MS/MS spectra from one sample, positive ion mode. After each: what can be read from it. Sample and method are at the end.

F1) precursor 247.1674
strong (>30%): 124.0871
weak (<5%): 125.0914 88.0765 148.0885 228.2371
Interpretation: The ion is C12H19N6+. Estimated probability 0.97. tR 155 s.
Assigned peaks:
  124.0871 C6H10N3+

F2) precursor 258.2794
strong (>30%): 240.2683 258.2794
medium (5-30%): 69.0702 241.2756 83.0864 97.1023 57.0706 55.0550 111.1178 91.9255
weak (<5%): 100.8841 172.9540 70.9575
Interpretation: Likely formula C16H35NO ([M+H]+, ion C16H36NO+). Estimated probability 0.99. tR 160 s.
Assigned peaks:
  258.2794 C16H36NO+ precursor
  240.2683 C16H34N+ (H2O lost)
  111.1178 C8H15+
  97.1023 C7H13+
  83.0864 C6H11+
  69.0702 C5H9+
  57.0706 C4H9+
  55.0550 C4H7+
Candidates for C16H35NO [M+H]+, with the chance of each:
  1-aminohexadecan-2-ol, CCCCCCCCCCCCCCC(O)CN 0.22
  CCCCCCCCCCCCC(O)CCCN (in silico) 0.03
  something else 0.75

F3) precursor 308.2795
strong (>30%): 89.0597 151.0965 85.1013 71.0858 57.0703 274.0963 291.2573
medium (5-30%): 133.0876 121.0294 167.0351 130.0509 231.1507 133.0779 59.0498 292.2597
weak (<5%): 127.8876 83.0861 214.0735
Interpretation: Likely formula C16H34O4 ([M+NH4]+, ion C16H38NO4+). Likely class: Organooxygen compounds. Estimated probability 0.95. tR 214 s.
Assigned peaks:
  151.0965 C6H15O4+
  85.1013 C6H13+
  83.0861 C6H11+
  71.0858 C5H11+
  59.0498 C3H7O+
  57.0703 C4H9+
Candidates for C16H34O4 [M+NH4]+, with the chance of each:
  2-[2-(2-decoxyethoxy)ethoxy]ethanol, CCCCCCCCCCOCCOCCOCCO 0.49
  2-[2-[2-(8-methylnonoxy)ethoxy]ethoxy]ethanol, CC(C)CCCCCCCOCCOCCOCCO 0.14
  2-[2-[2-(3-methylnonoxy)ethoxy]ethoxy]ethanol, CCCCCCC(C)CCOCCOCCOCCO 0.06
  2-[2-[2-(7-methylnonoxy)ethoxy]ethoxy]ethanol, CCC(C)CCCCCCOCCOCCOCCO 0.04
  something else 0.27

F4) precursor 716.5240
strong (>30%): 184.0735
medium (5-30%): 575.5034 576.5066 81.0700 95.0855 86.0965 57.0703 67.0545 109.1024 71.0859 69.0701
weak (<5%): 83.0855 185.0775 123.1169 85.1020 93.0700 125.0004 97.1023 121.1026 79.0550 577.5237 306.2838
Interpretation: The ion is C39H75NO8P+. Likely class: Glycerophospholipids. Estimated probability 1.00. tR 358 s.
Assigned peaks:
  575.5034 C37H67O4+
  184.0735 C5H15NO4P+
  109.1024 C8H13+
  95.0855 C7H11+
  86.0965 C5H12N+
  83.0855 C6H11+
  81.0700 C6H9+
  71.0859 C5H11+
  69.0701 C5H9+
  67.0545 C5H7+
  57.0703 C4H9+

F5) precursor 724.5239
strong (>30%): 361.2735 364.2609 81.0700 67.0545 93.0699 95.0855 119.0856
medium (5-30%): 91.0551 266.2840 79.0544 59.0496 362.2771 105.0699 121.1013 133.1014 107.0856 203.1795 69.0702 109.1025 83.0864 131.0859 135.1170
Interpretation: The ion is C41H75NO7P+. Likely class: Glycerophospholipids. Estimated probability 1.00. tR 362 s.
Assigned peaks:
  364.2609 C18H39NO4P+
  361.2735 C23H37O3+
  266.2840 C18H36N+
  203.1795 C15H23+
  135.1170 C10H15+
  133.1014 C10H13+
  131.0859 C10H11+
  121.1013 C9H13+
  119.0856 C9H11+
  107.0856 C8H11+
  105.0699 C8H9+
  95.0855 C7H11+
  93.0699 C7H9+
  91.0551 C7H7+
  83.0864 C6H11+
  81.0700 C6H9+
  79.0544 C6H7+
  69.0702 C5H9+
  67.0545 C5H7+
  59.0496 C3H7O+

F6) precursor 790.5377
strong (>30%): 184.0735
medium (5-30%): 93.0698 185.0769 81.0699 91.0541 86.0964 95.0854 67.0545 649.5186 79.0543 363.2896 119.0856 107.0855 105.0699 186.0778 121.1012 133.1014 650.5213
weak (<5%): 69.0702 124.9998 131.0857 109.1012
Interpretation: The ion is C45H77NO8P+. Likely class: Glycerophospholipids. Estimated probability 0.99. tR 365 s.
Assigned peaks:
  363.2896 C23H39O3+
  184.0735 C5H15NO4P+
  133.1014 C10H13+
  124.9998 C2H6O4P+
  121.1012 C9H13+
  119.0856 C9H11+
  107.0855 C8H11+
  105.0699 C8H9+
  95.0854 C7H11+
  93.0698 C7H9+
  91.0541 C7H7+
  86.0964 C5H12N+
  81.0699 C6H9+
  79.0543 C6H7+
  69.0702 C5H9+
  67.0545 C5H7+

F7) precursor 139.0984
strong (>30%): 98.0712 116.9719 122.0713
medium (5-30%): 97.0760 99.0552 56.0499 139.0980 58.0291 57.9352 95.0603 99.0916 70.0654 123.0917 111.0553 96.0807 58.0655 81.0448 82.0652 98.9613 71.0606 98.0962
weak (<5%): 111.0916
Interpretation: The ion is C6H11N4+. Estimated probability 1.00. tR 373 s.
Assigned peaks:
  139.0980 C6H11N4+ precursor
  122.0713 C6H8N3+ (NH3 lost)
  99.0916 C5H11N2+ (CN2 lost)
  98.0712 C4H8N3+ (C2H3N lost)
  97.0760 C5H9N2+ (CH2N2 lost)
  95.0603 C5H7N2+ (CH4N2 lost)
  82.0652 C5H8N+ (CH3N3 lost)
  81.0448 C4H5N2+ (C2H6N2 lost)
  71.0606 C3H7N2+ (C3H4N2 lost)
  70.0654 C4H8N+ (C2H3N3 lost)
  58.0655 C3H8N+ (C3H3N3 lost)
  56.0499 C3H6N+ (C3H5N3 lost)

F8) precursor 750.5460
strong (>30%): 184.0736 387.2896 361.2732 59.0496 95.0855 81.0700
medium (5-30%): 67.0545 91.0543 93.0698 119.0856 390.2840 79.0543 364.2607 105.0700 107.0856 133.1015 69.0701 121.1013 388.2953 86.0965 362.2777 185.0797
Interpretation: The ion is C43H77NO7P+. Likely class: Glycerophospholipids. Estimated probability 0.98. tR 379 s.
Assigned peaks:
  387.2896 C25H39O3+
  364.2607 C18H39NO4P+
  361.2732 C23H37O3+
  184.0736 C5H15NO4P+
  133.1015 C10H13+
  121.1013 C9H13+
  119.0856 C9H11+
  107.0856 C8H11+
  105.0700 C8H9+
  95.0855 C7H11+
  93.0698 C7H9+
  91.0543 C7H7+
  86.0965 C5H12N+
  81.0700 C6H9+
  79.0543 C6H7+
  69.0701 C5H9+
  67.0545 C5H7+
  59.0496 C3H7O+

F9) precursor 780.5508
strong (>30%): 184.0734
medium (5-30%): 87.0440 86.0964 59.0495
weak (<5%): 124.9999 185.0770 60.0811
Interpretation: Level 3: PC 36:5 | C44H78NO8P | [M+H]+. Sum composition; the individual chains are not resolved. tR 408 s.
Assigned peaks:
  184.0734 C5H15NO4P+
  124.9999 C2H6O4P+
  87.0440 C4H7O2+
  86.0964 C5H12N+
  59.0495 C3H7O+

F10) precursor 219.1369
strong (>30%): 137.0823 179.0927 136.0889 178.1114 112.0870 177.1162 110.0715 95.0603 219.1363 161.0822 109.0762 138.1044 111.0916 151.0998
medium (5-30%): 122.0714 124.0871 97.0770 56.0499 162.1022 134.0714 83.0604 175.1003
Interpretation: The ion is C10H15N6+. Estimated probability 0.97. tR 412 s.
Assigned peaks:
  219.1363 C10H15N6+ precursor
  162.1022 C9H12N3+ (CH3N3 lost)
  161.0822 C8H9N4+ (C2H6N2 lost)
  137.0823 C6H9N4+ (C4H6N2 lost)
  134.0714 C7H8N3+ (C3H7N3 lost)
  124.0871 C6H10N3+ (C4H5N3 lost)
  122.0714 C6H8N3+ (C4H7N3 lost)
  112.0870 C5H10N3+
  111.0916 C6H11N2+
  110.0715 C5H8N3+
  109.0762 C6H9N2+
  97.0770 C5H9N2+
  95.0603 C5H7N2+
  83.0604 C4H7N2+
  56.0499 C3H6N+

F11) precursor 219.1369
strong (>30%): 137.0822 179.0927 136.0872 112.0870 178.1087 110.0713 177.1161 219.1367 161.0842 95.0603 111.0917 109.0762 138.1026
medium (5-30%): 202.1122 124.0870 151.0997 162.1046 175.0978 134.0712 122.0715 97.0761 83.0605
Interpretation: The ion is C10H15N6+. Estimated probability 0.97. tR 457 s.
Assigned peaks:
  219.1367 C10H15N6+ precursor
  178.1087 C8H12N5+ (C2H3N lost)
  175.0978 C9H11N4+ (CH4N2 lost)
  138.1026 C7H12N3+ (C3H3N3 lost)
  137.0822 C6H9N4+ (C4H6N2 lost)
  136.0872 C7H10N3+ (C3H5N3 lost)
  134.0712 C7H8N3+ (C3H7N3 lost)
  124.0870 C6H10N3+ (C4H5N3 lost)
  122.0715 C6H8N3+ (C4H7N3 lost)
  112.0870 C5H10N3+
  111.0917 C6H11N2+
  110.0713 C5H8N3+
  109.0762 C6H9N2+
  97.0761 C5H9N2+
  95.0603 C5H7N2+
  83.0605 C4H7N2+

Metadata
Mass spectrometer: Q-Exactive
Study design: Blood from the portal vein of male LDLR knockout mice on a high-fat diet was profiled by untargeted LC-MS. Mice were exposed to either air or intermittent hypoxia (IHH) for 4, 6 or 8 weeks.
Run type: blank
Method: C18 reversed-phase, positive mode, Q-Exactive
Title: Mouse Blood Metabolites
MassIVE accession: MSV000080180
